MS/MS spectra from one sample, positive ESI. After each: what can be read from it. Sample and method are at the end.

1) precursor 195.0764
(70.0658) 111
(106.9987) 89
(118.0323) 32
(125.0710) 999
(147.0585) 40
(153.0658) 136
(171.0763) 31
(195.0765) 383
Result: The ion is C9H11N2O3+. tR 4.0 min.
Fragment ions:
- 195.0765 = C9H11N2O3+ precursor
- 153.0658 = C7H9N2O2+ (loss of C2H2O)
- 125.0710 = C6H9N2O+ (loss of C3H2O2)
- 70.0658 = C4H8N+

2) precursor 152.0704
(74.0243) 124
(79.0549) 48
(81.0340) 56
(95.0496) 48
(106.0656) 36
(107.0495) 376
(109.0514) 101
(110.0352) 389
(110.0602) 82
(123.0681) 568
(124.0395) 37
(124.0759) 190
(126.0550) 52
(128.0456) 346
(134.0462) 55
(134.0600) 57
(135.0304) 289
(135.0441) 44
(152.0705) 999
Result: The ion is C8H10NO2+. tR 4.3 min.
Fragment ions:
- 152.0705 = C8H10NO2+ precursor
- 135.0441 = C8H7O2+ (loss of NH3)
- 134.0600 = C8H8NO+ (loss of H2O)
- 126.0550 = C6H8NO2+ (loss of C2H2)
- 124.0759 = C7H10NO+ (loss of CO)
- 124.0395 = C6H6NO2+ (loss of C2H4)
- 123.0681 = C7H9NO+•
- 110.0602 = C6H8NO+ (loss of C2H2O)
- 107.0495 = C7H7O+ (loss of CH3NO)
- 106.0656 = C7H8N+ (loss of CH2O2)
- 95.0496 = C6H7O+ (loss of C2H3NO)
- 81.0340 = C5H5O+ (loss of C3H5NO)
- 79.0549 = C6H7+ (loss of C2H3NO2)
- 74.0243 = C2H4NO2+ (loss of C6H6)

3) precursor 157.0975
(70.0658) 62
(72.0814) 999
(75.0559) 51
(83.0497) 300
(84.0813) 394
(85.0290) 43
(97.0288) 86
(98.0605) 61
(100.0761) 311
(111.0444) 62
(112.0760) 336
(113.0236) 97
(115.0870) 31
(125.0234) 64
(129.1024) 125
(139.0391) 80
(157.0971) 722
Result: Ion C7H13N2O2+, likely [M+H]+ of C7H12N2O2; structure open. Likely class: Carboxylic acids and derivatives. tR 4.2 min.
Candidates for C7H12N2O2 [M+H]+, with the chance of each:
- CC(C)C1NC(=O)CNC1=O, p=10%
- 3-propylpiperazine-2,5-dione, CCCC1NC(=O)CNC1=O, p=3%
- not listed, p=87%
Fragment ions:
- 157.0971 = C7H13N2O2+ precursor
- 129.1024 = C6H13N2O+ (loss of CO)
- 112.0760 = C6H10NO+ (loss of CH3NO)
- 111.0444 = C6H7O2+ (loss of CH6N2)
- 100.0761 = C5H10NO+ (loss of C2H3NO)
- 98.0605 = C5H8NO+ (loss of C2H5NO)
- 97.0288 = C5H5O2+ (loss of C2H8N2)
- 85.0290 = C4H5O2+ (loss of C3H8N2)
- 84.0813 = C5H10N+ (loss of C2H3NO2)
- 83.0497 = C5H7O+ (loss of C2H6N2O)
- 75.0559 = C2H7N2O+ (loss of C5H6O)
- 72.0814 = C4H10N+ (loss of C3H3NO2)
- 70.0658 = C4H8N+ (loss of C3H5NO2)

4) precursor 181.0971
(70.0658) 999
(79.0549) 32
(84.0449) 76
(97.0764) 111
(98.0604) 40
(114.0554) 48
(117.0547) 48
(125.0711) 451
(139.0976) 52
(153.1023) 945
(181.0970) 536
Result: The ion is C9H13N2O2+. tR 4.1 min.
Candidates, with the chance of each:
- O=C1NC(CCO)C(=O)N2CCCC12 as [M+H-H2O]+, p=13%
- CC=C1NC(=O)C2CCCN2C1=O as [M+H]+, p=10%
- not listed, p=77%
Fragment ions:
- 181.0970 = C9H13N2O2+ precursor
- 153.1023 = C8H13N2O+ (loss of CO)
- 125.0711 = C6H9N2O+ (loss of C3H4O)
- 114.0554 = C5H8NO2+ (loss of C4H5N)
- 97.0764 = C5H9N2+ (loss of C4H4O2)
- 84.0449 = C4H6NO+ (loss of C5H7NO)
- 70.0658 = C4H8N+

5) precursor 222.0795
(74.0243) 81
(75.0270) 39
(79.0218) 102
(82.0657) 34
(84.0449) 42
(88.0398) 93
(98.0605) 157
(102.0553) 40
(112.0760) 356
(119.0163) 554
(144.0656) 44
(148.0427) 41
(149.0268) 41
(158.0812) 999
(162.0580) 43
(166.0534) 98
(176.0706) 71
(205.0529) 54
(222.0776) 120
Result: Ion C8H16NO4S+, likely [M+H]+ of C8H15NO4S; structure open. Likely class: Carboxylic acids and derivatives. tR 4.2 min.
Fragment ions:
- 222.0776 = C8H16NO4S+ precursor
- 205.0529 = C8H13O4S+ (loss of NH3)
- 166.0534 = C5H12NO3S+ (loss of C3H4O)
- 162.0580 = C6H12NO2S+ (loss of C2H4O2)
- 158.0812 = C7H12NO3+ (loss of CH4OS)
- 149.0268 = C5H9O3S+ (loss of C3H7NO)
- 148.0427 = C5H10NO2S+ (loss of C3H6O2)
- 144.0656 = C6H10NO3+ (loss of C2H6OS)
- 119.0163 = C4H7O2S+
- 112.0760 = C6H10NO+
- 98.0605 = C5H8NO+
- 88.0398 = C3H6NO2+
- 84.0449 = C4H6NO+
- 79.0218 = C2H7OS+
- 74.0243 = C2H4NO2+

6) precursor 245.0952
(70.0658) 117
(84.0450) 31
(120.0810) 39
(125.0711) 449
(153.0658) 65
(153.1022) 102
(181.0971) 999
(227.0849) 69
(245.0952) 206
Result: Ion C10H17N2O3S+, likely [M+H]+ of C10H16N2O3S; structure open. Likely class: Carboxylic acids and derivatives. tR 3.9 min.
Candidates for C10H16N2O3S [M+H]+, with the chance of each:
- Cyclo(L-Pro-OMet), C[S+]([O-])CCC1NC(=O)C2CCCN2C1=O, p=38%
- not listed, p=62%
Fragment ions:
- 245.0952 = C10H17N2O3S+ precursor
- 227.0849 = C10H15N2O2S+ (loss of H2O)
- 181.0971 = C9H13N2O2+ (loss of CH4OS)
- 153.1022 = C8H13N2O+ (loss of C2H4O2S)
- 153.0658 = C7H9N2O2+ (loss of C3H8OS)
- 125.0711 = C6H9N2O+
- 70.0658 = C4H8N+

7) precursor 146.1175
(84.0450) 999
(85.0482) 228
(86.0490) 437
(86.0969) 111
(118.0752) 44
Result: The ion is C7H16NO2+. Likely class: Carboxylic acids and derivatives. tR 4.2 min.
Fragment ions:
- 86.0969 = C5H12N+ (loss of C2H4O2)
- 84.0450 = C4H6NO+ (loss of C3H10O)

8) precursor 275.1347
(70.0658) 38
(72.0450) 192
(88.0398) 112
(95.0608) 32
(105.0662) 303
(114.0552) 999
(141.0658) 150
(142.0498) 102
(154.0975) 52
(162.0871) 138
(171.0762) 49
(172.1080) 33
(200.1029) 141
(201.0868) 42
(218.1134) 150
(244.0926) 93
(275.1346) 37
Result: Ion C10H19N4O5+, likely [M+H]+ of C10H18N4O5; structure open. tR 3.9 min.
Fragment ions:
- 275.1346 = C10H19N4O5+ precursor
- 244.0926 = C9H14N3O5+ (loss of CH5N)
- 218.1134 = C8H16N3O4+ (loss of C2H3NO)
- 201.0868 = C8H13N2O4+ (loss of C2H6N2O)
- 200.1029 = C8H14N3O3+ (loss of C2H5NO2)
- 171.0762 = C7H11N2O3+
- 162.0871 = C5H12N3O3+
- 154.0975 = C7H12N3O+
- 142.0498 = C6H8NO3+
- 141.0658 = C6H9N2O2+
- 114.0552 = C5H8NO2+
- 105.0662 = C3H9N2O2+
- 88.0398 = C3H6NO2+
- 72.0450 = C3H6NO+

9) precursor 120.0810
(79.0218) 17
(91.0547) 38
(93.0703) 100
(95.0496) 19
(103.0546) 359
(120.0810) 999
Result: The ion is C8H10N+. tR 4.0 min.
Fragment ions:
- 120.0810 = C8H10N+ precursor
- 103.0546 = C8H7+ (loss of NH3)
- 93.0703 = C7H9+ (loss of HCN)
- 91.0547 = C7H7+ (loss of CH3N)

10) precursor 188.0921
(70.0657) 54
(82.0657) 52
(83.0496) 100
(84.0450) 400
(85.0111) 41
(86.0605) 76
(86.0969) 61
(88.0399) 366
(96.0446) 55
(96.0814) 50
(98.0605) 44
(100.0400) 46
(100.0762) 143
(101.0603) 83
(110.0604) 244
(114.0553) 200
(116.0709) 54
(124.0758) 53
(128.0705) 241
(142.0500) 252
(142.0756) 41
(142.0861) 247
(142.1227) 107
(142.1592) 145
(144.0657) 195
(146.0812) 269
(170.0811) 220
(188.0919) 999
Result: The ion is C8H14NO4+. tR 4.3 min.
Fragment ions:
- 188.0919 = C8H14NO4+ precursor
- 170.0811 = C8H12NO3+ (loss of H2O)
- 146.0812 = C6H12NO3+ (loss of C2H2O)
- 144.0657 = C6H10NO3+ (loss of C2H4O)
- 142.0861 = C7H12NO2+ (loss of CH2O2)
- 142.0500 = C6H8NO3+ (loss of C2H6O)
- 128.0705 = C6H10NO2+ (loss of C2H4O2)
- 124.0758 = C7H10NO+ (loss of CH2O2 + H2O)
- 116.0709 = C5H10NO2+ (loss of C3H4O2)
- 114.0553 = C5H8NO2+ (loss of C3H6O2)
- 110.0604 = C6H8NO+ (loss of C2H6O3)
- 101.0603 = C5H9O2+ (loss of C3H5NO2)
- 100.0762 = C5H10NO+ (loss of C3H4O3)
- 100.0400 = C4H6NO2+ (loss of C4H8O2)
- 98.0605 = C5H8NO+ (loss of C3H6O3)
- 96.0814 = C6H10N+ (loss of C2H4O4)
- 96.0446 = C5H6NO+ (loss of C3H8O3)
- 88.0399 = C3H6NO2+
- 86.0969 = C5H12N+
- 86.0605 = C4H8NO+
- 84.0450 = C4H6NO+
- 83.0496 = C5H7O+
- 82.0657 = C5H8N+
- 70.0657 = C4H8N+

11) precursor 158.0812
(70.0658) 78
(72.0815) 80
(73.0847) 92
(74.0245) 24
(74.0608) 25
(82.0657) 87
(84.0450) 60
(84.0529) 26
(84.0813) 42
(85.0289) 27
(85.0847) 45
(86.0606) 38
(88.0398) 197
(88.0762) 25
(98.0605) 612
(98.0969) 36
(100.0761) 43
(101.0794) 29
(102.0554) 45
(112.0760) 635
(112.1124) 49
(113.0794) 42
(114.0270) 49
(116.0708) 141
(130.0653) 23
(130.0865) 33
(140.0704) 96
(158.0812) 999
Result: The ion is C7H12NO3+. tR 4.0 min.
Fragment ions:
- 158.0812 = C7H12NO3+ precursor
- 140.0704 = C7H10NO2+ (loss of H2O)
- 130.0865 = C6H12NO2+ (loss of CO)
- 116.0708 = C5H10NO2+ (loss of C2H2O)
- 112.0760 = C6H10NO+ (loss of CH2O2)
- 102.0554 = C4H8NO2+ (loss of C3H4O)
- 100.0761 = C5H10NO+ (loss of C2H2O2)
- 98.0605 = C5H8NO+ (loss of C2H4O2)
- 88.0398 = C3H6NO2+ (loss of C4H6O)
- 86.0606 = C4H8NO+ (loss of C3H4O2)
- 85.0289 = C4H5O2+ (loss of C3H7NO)
- 84.0813 = C5H10N+ (loss of C2H2O3)
- 84.0450 = C4H6NO+ (loss of C3H6O2)
- 82.0657 = C5H8N+ (loss of C2H4O3)
- 72.0815 = C4H10N+ (loss of C3H2O3)
- 70.0658 = C4H8N+ (loss of C3H4O3)

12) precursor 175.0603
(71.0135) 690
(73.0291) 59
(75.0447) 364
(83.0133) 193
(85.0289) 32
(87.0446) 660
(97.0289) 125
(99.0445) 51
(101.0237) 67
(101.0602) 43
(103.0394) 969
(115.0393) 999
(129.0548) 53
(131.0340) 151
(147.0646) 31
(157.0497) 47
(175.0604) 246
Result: The ion is C7H11O5+. tR 4.3 min.
Fragment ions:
- 175.0604 = C7H11O5+ precursor
- 157.0497 = C7H9O4+ (loss of H2O)
- 131.0340 = C5H7O4+ (loss of C2H4O)
- 129.0548 = C6H9O3+ (loss of CH2O2)
- 115.0393 = C5H7O3+ (loss of C2H4O2)
- 103.0394 = C4H7O3+ (loss of C3H4O2)
- 101.0602 = C5H9O2+ (loss of C2H2O3)
- 101.0237 = C4H5O3+ (loss of C3H6O2)
- 99.0445 = C5H7O2+ (loss of C2H4O3)
- 97.0289 = C5H5O2+ (loss of C2H6O3)
- 87.0446 = C4H7O2+ (loss of C3H4O3)
- 83.0133 = C4H3O2+ (loss of C3H8O3)
- 75.0447 = C3H7O2+
- 73.0291 = C3H5O2+
- 71.0135 = C3H3O2+

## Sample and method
Mass spectrometer: Q Exactive
Extract: methanol
Run type: medium control
Study: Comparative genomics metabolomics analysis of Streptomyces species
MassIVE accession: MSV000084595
